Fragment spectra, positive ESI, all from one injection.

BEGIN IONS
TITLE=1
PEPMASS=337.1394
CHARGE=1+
105.070 30 C8H9+
122.096 23 C8H12N+
273.122 31 C12H19NO6+•
275.139 43 C15H19N2O3+ (CH2O3 lost)
277.118 55 C14H17N2O4+ (C2H4O2 lost)
291.096 28
291.133 56 C15H19N2O4+ (CH2O2 lost)
293.149 30 C15H21N2O4+ (CO2 lost)
301.117 61 C16H17N2O4+ (2 H2O lost)
319.091 48
319.128 288 C16H19N2O5+ (H2O lost)
319.166 30
320.114 32 C16H18NO6+ (NH3 lost)
337.140 999 C16H21N2O6+ precursor
END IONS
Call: Best ion formula, uncertain: C16H21N2O6+. Estimated probability 0.85. It comes off at 2.1 min.

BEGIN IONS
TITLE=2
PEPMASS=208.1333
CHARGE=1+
79.054 12 C6H7+
103.054 122 C8H7+
107.049 99 C7H7O+
108.081 14 C7H10N+
131.049 280 C9H7O+ (C3H11NO lost)
149.060 91 C9H9O2+ (C3H9N lost)
162.091 23 C10H12NO+ (C2H6O lost)
166.073 20
190.085 33
190.122 24
208.133 999 C12H18NO2+ precursor
END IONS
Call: Composition C12H18NO2+; not identified further. Estimated probability 1.00. It comes off at 2.1 min.

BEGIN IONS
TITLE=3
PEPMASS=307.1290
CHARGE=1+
105.070 20 C8H9+
124.076 16 C7H10NO+
229.098 31 C13H13N2O2+ (C2H6O3 lost)
243.112 18 C14H15N2O2+ (CH2O2 + H2O lost)
245.129 65 C14H17N2O2+ (CH2O3 lost)
247.110 16
261.123 56 C14H17N2O3+ (CH2O2 lost)
263.139 43 C14H19N2O3+ (CO2 lost)
271.107 23 C15H15N2O3+ (2 H2O lost)
289.081 38
289.118 235 C15H17N2O4+ (H2O lost)
289.154 38
290.100 19
307.130 999 C15H19N2O5+ precursor
END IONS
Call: Composition C15H19N2O5+; not identified further. Estimated probability 0.99. It comes off at 2.1 min.

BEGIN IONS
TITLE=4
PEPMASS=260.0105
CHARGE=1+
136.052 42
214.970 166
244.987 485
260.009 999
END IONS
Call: No annotation. It comes off at 2.2 min.

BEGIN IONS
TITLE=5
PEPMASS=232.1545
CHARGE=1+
85.028 999 C4H5O2+
86.096 62 C5H12N+
87.100 45
99.044 90 C5H7O2+
173.081 209 C8H13O4+ (C3H9N lost)
232.154 405 C11H22NO4+ precursor
END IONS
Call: Lipid: CAR 4:0 (C11H21NO4, [M+H]+). It comes off at 2.2 min.

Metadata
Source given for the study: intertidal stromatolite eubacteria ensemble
Mass spectrometer: Q Exactive
Run details: extract: methanol (100%); method: C18 reverse phase, positive ESI, Q Exactive; material: pool water (dissolved organic matter); site: S9; setting: marine water
Study: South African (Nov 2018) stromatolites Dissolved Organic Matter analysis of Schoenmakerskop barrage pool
